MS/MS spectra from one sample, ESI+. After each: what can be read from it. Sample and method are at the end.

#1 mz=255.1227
195.1018=1.00 C11H15O3+ (loss of C2H4O2) / 177.0912=0.98 C11H13O2+ (loss of C2H6O3) / 223.0967=0.94 C12H15O4+ (loss of CH4O) / 237.1124=0.77 C13H17O4+ (loss of H2O) / 255.1225=0.63 precursor / 195.0654=0.62 C10H11O4+ (loss of C3H8O) / 163.0754=0.60 C10H11O2+ (loss of C3H8O3) / 181.0860=0.57 C10H13O3+ (loss of C3H6O2) / 209.1174=0.51 C12H17O3+ (loss of CH2O2) / 205.0862=0.49 C12H13O3+ (loss of CH6O2) / 149.0963=0.48 C10H13O+ (loss of C3H6O4) / 123.0805=0.47 C8H11O+ (loss of C5H8O4) / 135.0806=0.45 C9H11O+ (loss of C4H8O4) / 121.0649=0.33 C8H9O+ (loss of C5H10O4) / 237.1483=0.33 / 107.0856=0.32 C8H11+ (loss of C5H8O5) / 191.1069=0.29 C12H15O2+ (loss of CH2O2 + H2O) / 149.0599=0.28 C9H9O2+ (loss of C4H10O3) / 223.0609=0.28 / 121.1013=0.27 C9H13+ (loss of C4H6O5) / 167.0704=0.27 C9H11O3+ (loss of C4H8O2) / 153.0910=0.27 C9H13O2+ (loss of C4H6O3) / 219.1383=0.26 / 119.0856=0.26 C9H11+ (loss of C4H8O5) / 177.1275=0.26 C12H17O+ (loss of CH2O4) / 159.0804=0.26 C11H11O+ (loss of C2H8O4) / 139.0754=0.25 C8H11O2+ (loss of C5H8O3) / 177.0548=0.25 C10H9O3+ (loss of C3H10O2) / 153.0548=0.25 C8H9O3+ (loss of C5H10O2) / 191.0703=0.24 C11H11O3+ (loss of C2H8O2) / 99.0442=0.24 C5H7O2+ (loss of C8H12O3) / 95.0492=0.22 C6H7O+ (loss of C7H12O4) / 137.0963=0.22 C9H13O+ (loss of C4H6O4) / 219.1018=0.22 C13H15O3+ (loss of 2 H2O) / 209.0814=0.21 C11H13O4+ (loss of C2H6O) / 165.0912=0.21 C10H13O2+ (loss of C3H6O3)
Assignment: Likely formula C13H18O5 ([M+H]+, ion C13H19O5+). Estimated probability 0.87. Eluted at 13.2 min.

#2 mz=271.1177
193.0862=1.00 C11H13O3+ (loss of C2H6O3) / 165.0912=0.69 C10H13O2+ (loss of C3H6O4) / 239.0917=0.61 C12H15O5+ (loss of CH4O) / 179.0704=0.57 C10H11O3+ (loss of C3H8O3) / 211.0967=0.48 C11H15O4+ (loss of C2H4O2) / 151.0756=0.41 C9H11O2+ (loss of C4H8O4) / 221.0810=0.37 C12H13O4+ (loss of CH6O2) / 253.1087=0.35 / 207.0656=0.26 C11H11O4+ (loss of C2H8O2) / 197.0812=0.25 C10H13O4+ (loss of C3H6O2) / 225.1124=0.25 C12H17O4+ (loss of CH2O2) / 123.0804=0.25 C8H11O+ (loss of C5H8O5) / 161.0600=0.25 C10H9O2+ (loss of C3H10O4) / 137.0599=0.22 C8H9O2+ (loss of C5H10O4) / 207.1018=0.22 C12H15O3+ (loss of CH2O2 + H2O) / 175.0755=0.20 C11H11O2+ (loss of C2H8O4) / 253.1438=0.19 / 133.0650=0.18 C9H9O+ (loss of C4H10O5) / 243.1017=0.18 / 109.0649=0.18 C7H9O+ (loss of C6H10O5) / 119.0858=0.18 C9H11+ (loss of C4H8O6) / 179.1067=0.18 C11H15O2+ (loss of C2H4O4) / 211.1119=0.18 / 271.1176=0.18 precursor / 147.0806=0.17 C10H11O+ (loss of C3H8O5) / 175.1119=0.16 C12H15O+ (loss of CH4O5) / 193.1223=0.16 C12H17O2+ (loss of CH2O4) / 221.1175=0.16 / 225.0770=0.16 / 153.0548=0.16 C8H9O3+ (loss of C5H10O3) / 225.0913=0.15 / 135.0805=0.15 C9H11O+ (loss of C4H8O5) / 235.1330=0.15 / 105.0700=0.15 C8H9+ (loss of C5H10O6) / 193.0499=0.15 C10H9O4+ (loss of C3H10O2) / 257.1022=0.15 C12H17O6+ (loss of CH2)
Assignment: Ion formula C13H19O6+; adduct and structure open. Estimated probability 1.00. Eluted at 13.2 min.

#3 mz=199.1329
167.1068=1.00 C10H15O2+ (loss of CH4O) / 149.0962=0.62 C10H13O+ (loss of CH6O2) / 121.1012=0.38 C9H13+ (loss of C2H6O3) / 139.0755=0.35 C8H11O2+ (loss of C3H8O) / 107.0856=0.33 C8H11+ (loss of C3H8O3) / 139.1118=0.32 C9H15O+ (loss of C2H4O2) / 167.0704=0.30 / 199.1329=0.30 precursor / 93.0700=0.27 C7H9+ (loss of C4H10O3) / 121.0649=0.27 C8H9O+ (loss of C3H10O2) / 57.0338=0.23 C3H5O+ (loss of C8H14O2) / 149.0598=0.21 / 69.0700=0.18 C5H9+ (loss of C6H10O3) / 111.1169=0.17 C8H15+ (loss of C3H4O3) / 81.0700=0.15 C6H9+ (loss of C5H10O3) / 111.0805=0.15 C7H11O+ (loss of C4H8O2) / 123.0805=0.13 C8H11O+ (loss of C3H8O2) / 181.0860=0.12 / 125.0962=0.12 C8H13O+ (loss of C3H6O2) / 153.0911=0.11 C9H13O2+ (loss of C2H6O) / 181.1224=0.11 C11H17O2+ (loss of H2O) / 125.0598=0.10 C7H9O2+ (loss of C4H10O) / 185.0809=0.09 / 97.0650=0.08 C6H9O+ (loss of C5H10O2) / 79.0542=0.08 C6H7+ (loss of C5H12O3) / 95.0856=0.08 C7H11+ (loss of C4H8O3) / 105.0700=0.08 C8H9+ (loss of C3H10O3) / 95.0491=0.07 C6H7O+ (loss of C5H12O2) / 131.0857=0.07 C10H11+ (loss of CH8O3) / 141.0546=0.06 C7H9O3+ (loss of C4H10) / 83.0855=0.05 C6H11+ (loss of C5H8O3) / 99.0441=0.05 C5H7O2+ (loss of C6H12O) / 71.0492=0.05 C4H7O+ (loss of C7H12O2) / 123.1169=0.04 C9H15+ (loss of C2H4O3) / 139.0393=0.04 / 135.0804=0.04
Assignment: Likely formula C11H18O3 ([M+H]+, ion C11H19O3+). Estimated probability 0.78. Eluted at 13.2 min.

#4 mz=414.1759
382.1497=1.00 C18H24NO8+ (loss of CH4O) / 350.1236=0.87 C17H20NO7+ (loss of C2H8O2) / 318.0970=0.47 C16H16NO6+ (loss of C3H12O3) / 262.1079=0.36 C14H16NO4+ (loss of C5H12O5) / 379.1384=0.25 C19H23O8+ (loss of H2O + NH3) / 414.1770=0.22 precursor / 397.1496=0.19 C19H25O9+ (loss of NH3) / 396.1658=0.19 C19H26NO8+ (loss of H2O) / 364.1400=0.16 C18H22NO7+ (loss of CH6O2) / 365.1254=0.16 / 204.1026=0.13 C12H14NO2+ / 382.1171=0.13 / 322.1298=0.12 C16H20NO6+ (loss of C3H8O3) / 319.1172=0.11 C17H19O6+ (loss of C2H9NO3) / 246.1127=0.11 C14H16NO3+ (loss of C5H12O6) / 304.1216=0.10 / 336.1454=0.10 C17H22NO6+ (loss of C2H6O3) / 347.1138=0.10 C18H19O7+ (loss of CH9NO2) / 276.1237=0.10 C15H18NO4+ (loss of C4H10O5) / 301.1079=0.10 C17H17O5+ (loss of C2H11NO4) / 305.1024=0.09 C16H17O6+ (loss of C3H11NO3) / 340.1399=0.09 C16H22NO7+ (loss of C3H6O2) / 379.1759=0.09 / 333.1335=0.09 C18H21O6+ (loss of CH7NO3) / 361.1283=0.08 C19H21O7+ (loss of 2 H2O + NH3) / 247.0968=0.08 C14H15O4+ (loss of C5H13NO5) / 273.1117=0.08 C16H17O4+ (loss of C3H11NO5) / 332.1139=0.07 C17H18NO6+ (loss of C2H10O3) / 378.1580=0.07 / 231.1021=0.07 C14H15O3+ (loss of C5H13NO6) / 308.1492=0.07 C16H22NO5+ (loss of C3H6O4) / 276.0867=0.07 / 351.1434=0.07 C18H23O7+ (loss of CH5NO2) / 336.1154=0.07 / 308.1158=0.07 / 396.1342=0.07
Assignment: Tentative composition C19H28NO9+. Estimated probability 0.72. Eluted at 13.3 min.

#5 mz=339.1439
261.1122=1.00 C15H17O4+ (loss of C2H6O3) / 321.1320=1.00 / 339.1437=0.93 precursor / 275.1281=0.92 C16H19O4+ (loss of CH2O2 + H2O) / 219.1018=0.78 C13H15O3+ (loss of C4H8O4) / 293.1380=0.75 C16H21O5+ (loss of CH2O2) / 279.1225=0.75 C15H19O5+ (loss of C2H4O2) / 201.0912=0.73 C13H13O2+ (loss of C4H10O5) / 233.1176=0.73 C14H17O3+ (loss of C3H6O4) / 215.1068=0.73 C14H15O2+ (loss of C3H8O5) / 247.0965=0.70 C14H15O4+ (loss of C3H8O3) / 321.2256=0.69 / 173.0965=0.69 C12H13O+ (loss of C5H10O6) / 307.1147=0.66 / 289.1061=0.66 / 243.1020=0.66 C15H15O3+ (loss of C2H8O4) / 303.1229=0.64 C17H19O5+ (loss of 2 H2O) / 233.0810=0.53 C13H13O4+ (loss of C4H10O3) / 205.0865=0.51 C12H13O3+ (loss of C5H10O4) / 205.1227=0.49 C13H17O2+ (loss of C4H6O5) / 177.0911=0.47 C11H13O2+ (loss of C6H10O5) / 229.1229=0.45 C15H17O2+ (loss of C2H6O5) / 261.0769=0.44 C14H13O5+ (loss of C3H10O2) / 191.1067=0.44 C12H15O2+ (loss of C5H8O5) / 229.0864=0.43 C14H13O3+ (loss of C3H10O4) / 247.1331=0.43 C15H19O3+ (loss of C2H4O4) / 189.0913=0.42 C12H13O2+ (loss of C5H10O5) / 187.0755=0.42 C12H11O2+ (loss of C5H12O5) / 275.0909=0.40 C15H15O5+ (loss of C2H8O2) / 159.0808=0.37 C11H11O+ (loss of C6H12O6) / 191.0707=0.36 C11H11O3+ (loss of C6H12O4) / 321.1662=0.35 / 161.0963=0.34 C11H13O+ (loss of C6H10O6) / 279.0878=0.33 / 217.1227=0.33 C14H17O2+ (loss of C3H6O5) / 145.1014=0.32 C11H13+ (loss of C6H10O7)
Assignment: Likely formula C17H22O7 ([M+H]+, ion C17H23O7+). Estimated probability 0.96. Eluted at 13.3 min.

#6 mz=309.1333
59.0494=1.00 C3H7O+ / 249.0331=0.80 / 309.1336=0.80 precursor / 231.1019=0.50 C14H15O3+ (loss of C2H6O3) / 291.1221=0.48 C16H19O5+ (loss of H2O) / 117.0911=0.44 C6H13O2+ (loss of C10H8O4) / 203.1069=0.39 C13H15O2+ (loss of C3H6O4) / 249.1122=0.39 C14H17O4+ (loss of C2H4O2) / 263.1279=0.37 C15H19O4+ (loss of CH2O2) / 217.0863=0.33 C13H13O3+ (loss of C3H8O3) / 189.0912=0.32 C12H13O2+ (loss of C4H8O4) / 245.1175=0.29 C15H17O3+ (loss of CH2O2 + H2O) / 277.1049=0.27 / 217.1224=0.24 C14H17O2+ (loss of C2H4O4) / 203.0705=0.23 C12H11O3+ (loss of C4H10O3) / 161.0963=0.22 C11H13O+ (loss of C5H8O5) / 175.0755=0.20 C11H11O2+ (loss of C5H10O4) / 259.0959=0.19 C15H15O4+ (loss of CH6O2) / 185.0962=0.19 C13H13O+ (loss of C3H8O5) / 277.0280=0.19 / 249.0757=0.18 C13H13O5+ (loss of C3H8O) / 157.1014=0.18 C12H13+ (loss of C4H8O6) / 213.0913=0.17 C14H13O2+ (loss of C2H8O4) / 175.1118=0.17 C12H15O+ (loss of C4H6O5) / 221.0813=0.16 C12H13O4+ (loss of C4H8O2) / 231.0661=0.16 C13H11O4+ (loss of C3H10O2) / 277.0843=0.16 / 291.1584=0.16 / 159.1170=0.16 C12H15+ (loss of C4H6O6) / 235.0969=0.16 C13H15O4+ (loss of C3H6O2) / 263.0926=0.16 C14H15O5+ (loss of C2H6O) / 221.1176=0.15 C13H17O3+ (loss of C3H4O3) / 163.0754=0.15 C10H11O2+ (loss of C6H10O4) / 187.1118=0.15 C13H15O+ (loss of C3H6O5) / 145.1012=0.14 C11H13+ (loss of C5H8O6) / 189.0551=0.14 C11H9O3+ (loss of C5H12O3)
Assignment: Ion formula C16H21O6+; adduct and structure open. Estimated probability 1.00. Eluted at 13.3 min.

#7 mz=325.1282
247.0968=1.00 C14H15O4+ (loss of C2H6O3) / 325.1275=1.00 precursor / 219.1020=0.93 C13H15O3+ (loss of C3H6O4) / 307.1173=0.91 C16H19O6+ (loss of H2O) / 265.1071=0.73 C14H17O5+ (loss of C2H4O2) / 279.1227=0.71 C15H19O5+ (loss of CH2O2) / 205.0862=0.68 C12H13O3+ (loss of C4H8O4) / 307.1534=0.67 / 275.0914=0.66 C15H15O5+ (loss of CH6O2) / 201.0912=0.64 C13H13O2+ (loss of C3H8O5) / 293.1003=0.64 / 261.1121=0.60 C15H17O4+ (loss of CH2O2 + H2O) / 177.0913=0.55 C11H13O2+ (loss of C5H8O5) / 233.0814=0.55 C13H13O4+ (loss of C3H8O3) / 187.0755=0.52 C12H11O2+ (loss of C4H10O5) / 229.0865=0.49 C14H13O3+ (loss of C2H8O4) / 233.1176=0.46 C14H17O3+ (loss of C2H4O4) / 173.0961=0.45 C12H13O+ (loss of C4H8O6) / 159.0807=0.45 C11H11O+ (loss of C5H10O6) / 247.1324=0.44 C15H19O3+ (loss of CH2O4) / 191.1068=0.42 C12H15O2+ (loss of C4H6O5) / 289.1438=0.42 / 203.1070=0.41 C13H15O2+ (loss of C3H6O5) / 205.1225=0.41 C13H17O2+ (loss of C3H4O5) / 191.0704=0.38 C11H11O3+ (loss of C5H10O4) / 251.0922=0.36 C13H15O5+ (loss of C3H6O2) / 229.1225=0.35 C15H17O2+ (loss of CH4O5) / 215.0703=0.35 C13H11O3+ (loss of C3H10O4) / 187.1121=0.33 C13H15O+ (loss of C3H6O6) / 275.1271=0.33 / 289.1070=0.32 C16H17O5+ (loss of 2 H2O) / 161.0963=0.32 C11H13O+ (loss of C5H8O6) / 215.1065=0.31 C14H15O2+ (loss of C2H6O5) / 261.1483=0.31 / 237.1123=0.30 C13H17O4+ (loss of C3H4O3) / 175.1120=0.30 C12H15O+ (loss of C4H6O6)
Assignment: Likely formula C16H20O7 ([M+H]+, ion C16H21O7+). Estimated probability 0.87. Eluted at 13.3 min.

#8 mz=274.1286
210.0763=1.00 C10H12NO4+ (loss of C2H8O2) / 242.1025=0.42 C11H16NO5+ (loss of CH4O) / 182.0814=0.34 C9H12NO3+ (loss of C3H8O3) / 156.0657=0.13 C7H10NO3+ (loss of C5H10O3) / 225.0759=0.10 C11H13O5+ (loss of CH7NO) / 207.1016=0.08 / 274.1282=0.08 precursor / 214.0724=0.05 / 257.1025=0.05 C12H17O6+ (loss of NH3) / 214.1068=0.05 C10H16NO4+ (loss of C2H4O2) / 154.0865=0.05 C8H12NO2+ (loss of C4H8O4) / 239.1277=0.05 / 214.0863=0.04 / 139.0754=0.04 C8H11O2+ (loss of C4H9NO4) / 150.0550=0.04 / 197.0810=0.04 / 137.0599=0.04 / 257.1380=0.03 / 168.0657=0.03 / 122.0601=0.03 / 161.0963=0.03 / 165.0547=0.03 / 228.0864=0.03 / 225.1120=0.03 / 179.0707=0.03
Assignment: Ion formula C12H20NO6+; adduct and structure open. Estimated probability 0.99. Eluted at 13.3 min.

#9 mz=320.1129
260.0920=1.00 C14H14NO4+ (loss of C2H4O2) / 288.0868=0.15 C15H14NO5+ (loss of CH4O) / 186.0551=0.06 C11H8NO2+ (loss of C5H10O4) / 232.0968=0.05 C13H14NO3+ (loss of C3H4O3) / 218.0813=0.04 / 320.1127=0.04 precursor
Assignment: Likely formula C16H17NO6 ([M+H]+, ion C16H18NO6+). Estimated probability 0.90. Eluted at 13.3 min.

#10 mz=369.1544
291.1228=1.00 C16H19O5+ (loss of C2H6O3) / 351.1435=0.98 C18H23O7+ (loss of H2O) / 273.1122=0.80 C16H17O4+ (loss of C2H8O4) / 319.1174=0.75 C17H19O6+ (loss of CH6O2) / 245.1174=0.74 C15H17O3+ (loss of C3H8O5) / 277.1071=0.74 C15H17O5+ (loss of C3H8O3) / 305.1385=0.70 C17H21O5+ (loss of CH2O2 + H2O) / 337.1256=0.70 / 231.1020=0.67 C14H15O3+ (loss of C4H10O5) / 259.0969=0.62 C15H15O4+ (loss of C3H10O4) / 333.1335=0.58 C18H21O6+ (loss of 2 H2O) / 217.0865=0.52 C13H13O3+ (loss of C5H12O5) / 291.0863=0.51 C15H15O6+ (loss of C3H10O2) / 323.1480=0.48 / 351.1068=0.44 / 263.1274=0.42 C15H19O4+ (loss of C3H6O4) / 245.0809=0.42 / 309.1303=0.41 / 175.0755=0.40 C11H11O2+ (loss of C7H14O6) / 263.0921=0.40 C14H15O5+ (loss of C4H10O3) / 227.1070=0.40 C15H15O2+ (loss of C3H10O6) / 203.1068=0.38 C13H15O2+ (loss of C5H10O6) / 301.1074=0.37 C17H17O5+ (loss of CH8O3) / 219.1018=0.36 C13H15O3+ (loss of C5H10O5) / 177.0914=0.35 C11H13O2+ (loss of C7H12O6) / 217.1223=0.35 C14H17O2+ (loss of C4H8O6) / 323.1125=0.35 C16H19O7+ (loss of C2H6O) / 309.0956=0.35 / 369.1514=0.34 precursor / 305.1007=0.34 / 189.0912=0.34 C12H13O2+ (loss of C6H12O6) / 259.1328=0.33 C16H19O3+ (loss of C2H6O5) / 231.0655=0.33 / 249.1119=0.33 C14H17O4+ (loss of C4H8O4) / 213.0910=0.32 / 173.0963=0.32 C12H13O+ (loss of C6H12O7)
Assignment: Likely formula C18H24O8 ([M+H]+, ion C18H25O8+). Estimated probability 0.89. Eluted at 13.3 min.

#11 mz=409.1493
391.1385=1.00 C20H23O8+ (loss of H2O) / 331.1173=0.96 C18H19O6+ (loss of C2H6O3) / 409.1518=0.85 precursor / 285.1123=0.72 C17H17O4+ (loss of C3H8O5) / 313.1065=0.64 C18H17O5+ (loss of C2H8O4) / 345.1330=0.64 C19H21O6+ (loss of CH2O2 + H2O) / 363.1437=0.63 C19H23O7+ (loss of CH2O2) / 377.1252=0.62 / 271.0963=0.61 C16H15O4+ (loss of C4H10O5) / 303.1216=0.59 / 359.1124=0.55 C19H19O7+ (loss of CH6O2) / 243.1022=0.55 C15H15O3+ (loss of C5H10O6) / 215.1074=0.53 C14H15O2+ (loss of C6H10O7) / 257.1171=0.53 C16H17O3+ (loss of C4H8O6) / 349.1264=0.52 / 391.1745=0.47 / 373.1289=0.46 C20H21O7+ (loss of 2 H2O) / 289.1066=0.46 C16H17O5+ (loss of C4H8O4) / 299.1287=0.45 C18H19O4+ (loss of C2H6O5) / 229.1227=0.45 C15H17O2+ (loss of C5H8O7) / 285.1487=0.43 C18H21O3+ (loss of C2H4O6) / 331.1518=0.43 / 229.0863=0.41 C14H13O3+ (loss of C6H12O6) / 227.1070=0.40 C15H15O2+ (loss of C5H10O7) / 317.1011=0.39 / 317.1367=0.39 / 299.0909=0.39 C17H15O5+ (loss of C3H10O4) / 373.1650=0.37 / 261.1123=0.37 C15H17O4+ (loss of C5H8O5) / 225.0912=0.37 C15H13O2+ (loss of C5H12O7) / 271.1326=0.35 C17H19O3+ (loss of C3H6O6) / 267.1025=0.34 C17H15O3+ (loss of C3H10O6) / 287.1283=0.34 C17H19O4+ (loss of C3H6O5) / 341.1390=0.33 / 201.0915=0.33 C13H13O2+ / 239.1067=0.33 C16H15O2+ (loss of C4H10O7)
Assignment: Likely formula C20H24O9 ([M+H]+, ion C20H25O9+). Estimated probability 0.96. Eluted at 13.3 min.

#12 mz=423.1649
405.1552=1.00 C21H25O8+ (loss of H2O) / 423.1677=0.94 precursor / 327.1232=0.91 C19H19O5+ (loss of C2H8O4) / 345.1328=0.84 C19H21O6+ (loss of C2H6O3) / 299.1277=0.76 C18H19O4+ (loss of C3H8O5) / 359.1483=0.70 C20H23O6+ (loss of CH2O2 + H2O) / 391.1436=0.64 / 373.1285=0.62 C20H21O7+ (loss of CH6O2) / 285.1122=0.61 C17H17O4+ (loss of C4H10O5) / 405.1183=0.58 / 387.1438=0.56 C21H23O7+ (loss of 2 H2O) / 345.0969=0.53 C18H17O7+ (loss of C3H10O2) / 313.1073=0.50 C18H17O5+ (loss of C3H10O4) / 377.1584=0.48 / 359.1111=0.47 / 317.1373=0.46 / 271.0966=0.43 C16H15O4+ (loss of C5H12O5) / 257.1177=0.43 C16H17O3+ (loss of C5H10O6) / 253.1232=0.41 C17H17O2+ (loss of C4H10O7) / 267.1019=0.41 / 363.1415=0.41 / 331.1162=0.40 / 313.1429=0.40 C19H21O4+ (loss of C2H6O5) / 281.1173=0.39 C18H17O3+ (loss of C3H10O6) / 331.1530=0.39 / 317.1026=0.39 C17H17O6+ (loss of C4H10O3) / 271.1328=0.39 C17H19O3+ (loss of C4H8O6) / 239.1070=0.38 C16H15O2+ (loss of C5H12O7) / 299.0908=0.37 / 227.1067=0.37 C15H15O2+ (loss of C6H12O7) / 377.1221=0.36 / 287.1283=0.36 C17H19O4+ (loss of C4H8O5) / 341.1382=0.36 C20H21O5+ (loss of CH6O4) / 229.1231=0.35 C15H17O2+ (loss of C6H10O7) / 213.0912=0.34 C14H13O2+ / 387.1760=0.34
Assignment: Likely formula C21H26O9 ([M+H]+, ion C21H27O9+). Estimated probability 0.88. Eluted at 13.3 min.

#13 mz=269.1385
209.0811=1.00 C11H13O4+ (loss of C3H8O) / 251.1281=0.97 C14H19O4+ (loss of H2O) / 191.1068=0.85 C12H15O2+ (loss of C2H6O3) / 209.1175=0.74 C12H17O3+ (loss of C2H4O2) / 269.1382=0.71 precursor / 237.1122=0.70 C13H17O4+ (loss of CH4O) / 163.0755=0.69 C10H11O2+ (loss of C4H10O3) / 237.0761=0.63 / 177.0912=0.61 C11H13O2+ (loss of C3H8O3) / 177.0549=0.61 / 191.0705=0.61 C11H11O3+ (loss of C3H10O2) / 219.1018=0.57 C13H15O3+ (loss of CH6O2) / 149.0598=0.49 C9H9O2+ (loss of C5H12O3) / 195.1018=0.47 C11H15O3+ (loss of C3H6O2) / 205.1225=0.43 C13H17O2+ (loss of CH2O2 + H2O) / 149.0962=0.41 C10H13O+ (loss of C4H8O4) / 233.1177=0.41 C14H17O3+ (loss of 2 H2O) / 181.0862=0.40 C10H13O3+ (loss of C4H8O2) / 135.0807=0.36 C9H11O+ (loss of C5H10O4) / 173.0962=0.35 C12H13O+ (loss of C2H8O4) / 195.0659=0.34 C10H11O4+ (loss of C4H10O) / 167.0705=0.34 C9H11O3+ (loss of C5H10O2) / 223.1330=0.33 C13H19O3+ (loss of CH2O2) / 223.0967=0.33 C12H15O4+ (loss of C2H6O) / 163.1119=0.33 C11H15O+ (loss of C3H6O4) / 251.0925=0.33 / 123.0806=0.31 C8H11O+ (loss of C6H10O4) / 205.0864=0.28 C12H13O3+ (loss of C2H8O2) / 145.1014=0.27 C11H13+ (loss of C3H8O5) / 121.1013=0.26 C9H13+ (loss of C5H8O5) / 165.0913=0.26 C10H13O2+ (loss of C4H8O3) / 107.0856=0.26 C8H11+ (loss of C6H10O5) / 205.0500=0.25 / 119.0858=0.25 C9H11+ (loss of C5H10O5) / 121.0649=0.25 C8H9O+ (loss of C6H12O4) / 193.0862=0.24 C11H13O3+ (loss of C3H8O2)
Assignment: Ion formula C14H21O5+; adduct and structure open. Estimated probability 1.00. Eluted at 13.3 min.

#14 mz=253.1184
221.0923=1.00 C11H13N2O3+ (loss of CH4O) / 221.1286=0.57 / 253.1188=0.28 precursor / 235.2171=0.18 / 193.1336=0.14 / 193.0862=0.09 C11H13O3+ (loss of CH4N2O) / 193.0975=0.07 C10H13N2O2+ (loss of C2H4O2) / 179.0817=0.06 C9H11N2O2+ (loss of C3H6O2) / 175.0755=0.06 C11H11O2+ (loss of CH6N2O2) / 147.0806=0.05 C10H11O+ (loss of C2H6N2O3) / 235.1330=0.05 / 207.1017=0.05 / 235.0968=0.04 / 165.0912=0.04 / 179.0706=0.04 / 203.0704=0.03 / 133.0761=0.03
Assignment: Likely formula C12H16N2O4 ([M+H]+, ion C12H17N2O4+). Estimated probability 0.95. Eluted at 13.4 min.
Candidates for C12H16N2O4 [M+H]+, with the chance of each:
  COC(=O)CCc1cnc(CCC(=O)OC)nc1 0.05
  methyl 3-[5-(3-methoxy-3-oxopropyl)pyrazin-2-yl]propanoate, COC(=O)CCc1cnc(CCC(=O)OC)cn1 0.05
  none of these 0.90

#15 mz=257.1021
225.0760=1.00 C11H13O5+ (loss of CH4O) / 193.0498=0.75 C10H9O4+ (loss of C2H8O2) / 165.0912=0.69 C10H13O2+ (loss of C2H4O4) / 165.0547=0.66 C9H9O3+ (loss of C3H8O3) / 193.0861=0.53 C11H13O3+ (loss of CH2O2 + H2O) / 225.1123=0.44 / 147.0805=0.43 C10H11O+ (loss of C2H6O5) / 179.1068=0.42 C11H15O2+ (loss of CH2O4) / 207.1017=0.42 / 179.0705=0.40 C10H11O3+ (loss of C2H6O3) / 183.0654=0.38 C9H11O4+ (loss of C3H6O2) / 151.0755=0.36 C9H11O2+ (loss of C3H6O4) / 207.0653=0.34 C11H11O4+ (loss of CH6O2) / 197.1174=0.32 / 137.0599=0.32 C8H9O2+ (loss of C4H8O4) / 121.0650=0.31 C8H9O+ (loss of C4H8O5) / 197.0810=0.31 C10H13O4+ (loss of C2H4O2) / 151.0392=0.25 C8H7O3+ (loss of C4H10O3) / 239.1279=0.24 / 137.0962=0.23 C9H13O+ (loss of C3H4O5) / 243.0862=0.20 C11H15O6+ (loss of CH2) / 149.0599=0.20 C9H9O2+ (loss of C3H8O4) / 123.0442=0.19 C7H7O2+ (loss of C5H10O4) / 193.1227=0.18 / 175.0754=0.17 C11H11O2+ (loss of CH6O4) / 161.0960=0.17 C11H13O+ (loss of CH4O5) / 119.0857=0.16 C9H11+ (loss of C3H6O6) / 211.0606=0.15 C10H11O5+ (loss of C2H6O) / 123.0803=0.15 C8H11O+ (loss of C4H6O5) / 183.1019=0.14 C10H15O3+ (loss of C2H2O3) / 181.0856=0.13 C10H13O3+ (loss of C2H4O3) / 133.1014=0.13 C10H13+ (loss of C2H4O6) / 147.0442=0.12 C9H7O2+ (loss of C3H10O4) / 221.1173=0.12 / 107.0856=0.12 C8H11+ (loss of C4H6O6) / 216.1662=0.11
Assignment: Likely formula C12H16O6 ([M+H]+, ion C12H17O6+). Estimated probability 0.96. Eluted at 13.4 min.

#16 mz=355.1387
277.1077=1.00 C15H17O5+ (loss of C2H6O3) / 337.1274=0.72 / 231.1020=0.71 C14H15O3+ (loss of C3H8O5) / 305.1023=0.68 C16H17O6+ (loss of CH6O2) / 217.0862=0.66 C13H13O3+ (loss of C4H10O5) / 291.1226=0.64 C16H19O5+ (loss of CH2O2 + H2O) / 259.0973=0.63 C15H15O4+ (loss of C2H8O4) / 309.1327=0.56 C16H21O6+ (loss of CH2O2) / 249.1129=0.55 C14H17O4+ (loss of C3H6O4) / 323.1109=0.54 / 203.1069=0.52 C13H15O2+ (loss of C4H8O6) / 285.0099=0.49 / 295.1171=0.49 C15H19O6+ (loss of C2H4O2) / 189.0911=0.49 C12H13O2+ (loss of C5H10O6) / 245.0807=0.48 C14H13O4+ (loss of C3H10O4) / 235.0969=0.48 C13H15O4+ (loss of C4H8O4) / 263.0915=0.46 C14H15O5+ (loss of C3H8O3) / 91.0575=0.41 / 175.0757=0.38 C11H11O2+ (loss of C6H12O6) / 259.1326=0.35 C16H19O3+ (loss of CH4O5) / 355.1381=0.34 precursor / 245.1173=0.34 C15H17O3+ (loss of C2H6O5) / 319.1172=0.33 C17H19O6+ (loss of 2 H2O) / 203.0709=0.33 C12H11O3+ (loss of C5H12O5) / 217.1225=0.32 C14H17O2+ (loss of C3H6O6) / 173.0965=0.32 C12H13O+ (loss of C5H10O7) / 263.1279=0.32 C15H19O4+ (loss of C2H4O4) / 215.1073=0.30 C14H15O2+ (loss of C3H8O6) / 219.1021=0.28 C13H15O3+ (loss of C4H8O5) / 319.1535=0.27 / 337.1625=0.27 / 233.1179=0.27 C14H17O3+ (loss of C3H6O5) / 145.1014=0.26 C11H13+ / 163.0753=0.26 C10H11O2+ (loss of C7H12O6) / 193.0861=0.26 C11H13O3+ (loss of C6H10O5) / 207.1021=0.26 C12H15O3+ (loss of C5H8O5)
Assignment: Likely formula C17H22O8 ([M+H]+, ion C17H23O8+). Estimated probability 0.98. Eluted at 13.5 min.

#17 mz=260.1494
228.1233=1.00 C11H18NO4+ (loss of CH4O) / 90.0551=0.33 C3H8NO2+ (loss of C9H14O3) / 189.1123=0.24 C9H17O4+ (loss of C3H5NO) / 193.0860=0.15 C11H13O3+ (loss of CH9NO2) / 139.0755=0.13 C8H11O2+ (loss of C4H11NO3) / 243.1229=0.13 C12H19O5+ (loss of NH3) / 225.1124=0.13 C12H17O4+ (loss of H2O + NH3) / 111.0805=0.12 C7H11O+ (loss of C5H11NO4) / 83.0856=0.11 C6H11+ (loss of C6H11NO5) / 115.0391=0.09 C5H7O3+ (loss of C7H15NO2) / 211.0970=0.09 C11H15O4+ (loss of CH7NO) / 169.0860=0.08 C9H13O3+ (loss of C3H9NO2) / 200.1277=0.08 C10H18NO3+ (loss of C2H4O2) / 165.0912=0.07 C10H13O2+ (loss of C2H9NO3) / 260.1488=0.06 precursor / 157.0860=0.06 C8H13O3+ (loss of C4H9NO2) / 200.0704=0.06 / 168.1020=0.05 C9H14NO2+ (loss of C3H8O3) / 183.1013=0.05 C10H15O3+ (loss of C2H7NO2) / 123.0805=0.05 C8H11O+ (loss of C4H11NO4) / 228.0660=0.04 / 143.1067=0.04 C8H15O2+ (loss of C4H7NO3) / 210.0849=0.04 / 210.1117=0.04 / 216.2284=0.04 / 232.0965=0.04 / 197.1171=0.03 / 151.0752=0.03
Assignment: Ion formula C12H22NO5+; adduct and structure open. Class: Carboxylic acids and derivatives. Estimated probability 1.00. Eluted at 13.5 min.

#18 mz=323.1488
323.1494=1.00 precursor / 305.1380=0.84 C17H21O5+ (loss of H2O) / 217.0863=0.60 C13H13O3+ (loss of C4H10O3) / 245.1174=0.59 C15H17O3+ (loss of C2H6O3) / 259.1331=0.53 C16H19O3+ (loss of CH2O2 + H2O) / 277.1434=0.53 C16H21O4+ (loss of CH2O2) / 231.1020=0.52 C14H15O3+ (loss of C3H8O3) / 263.0916=0.50 C14H15O5+ (loss of C3H8O) / 217.1224=0.47 C14H17O2+ (loss of C3H6O4) / 189.0912=0.45 C12H13O2+ (loss of C5H10O4) / 263.1276=0.43 C15H19O4+ (loss of C2H4O2) / 203.1068=0.42 C13H15O2+ (loss of C4H8O4) / 277.1072=0.41 C15H17O5+ (loss of C2H6O) / 245.0808=0.39 C14H13O4+ (loss of C3H10O2) / 291.1231=0.38 C16H19O5+ (loss of CH4O) / 203.0706=0.37 C12H11O3+ (loss of C5H12O3) / 175.0756=0.35 C11H11O2+ (loss of C6H12O4) / 231.1382=0.35 C15H19O2+ (loss of C2H4O4) / 235.0969=0.33 C13H15O4+ (loss of C4H8O2) / 249.1123=0.33 C14H17O4+ (loss of C3H6O2) / 287.1283=0.33 C17H19O4+ (loss of 2 H2O) / 157.1014=0.32 C12H13+ (loss of C5H10O6) / 185.0964=0.31 C13H13O+ (loss of C4H10O5) / 273.1117=0.31 C16H17O4+ (loss of CH6O2) / 199.1119=0.30 C14H15O+ (loss of C3H8O5) / 291.0841=0.30 / 159.0807=0.28 C11H11O+ (loss of C6H12O5) / 259.0961=0.28 C15H15O4+ (loss of C2H8O2) / 305.1021=0.27 / 227.1069=0.27 C15H15O2+ (loss of C2H8O4) / 171.1168=0.27 C13H15+ (loss of C4H8O6) / 161.0961=0.27 C11H13O+ (loss of C6H10O5) / 173.0962=0.26 C12H13O+ (loss of C5H10O5) / 305.1737=0.26 / 231.0654=0.26 / 199.0752=0.25
Assignment: Likely formula C17H22O6 ([M+H]+, ion C17H23O6+). Estimated probability 0.86. Eluted at 13.6 min.

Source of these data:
Source given for the study: environmental samples
Run details: method: laboratory 24; extract: PPL solid-phase extraction; material: algae extract 45% in marine DOM
Study: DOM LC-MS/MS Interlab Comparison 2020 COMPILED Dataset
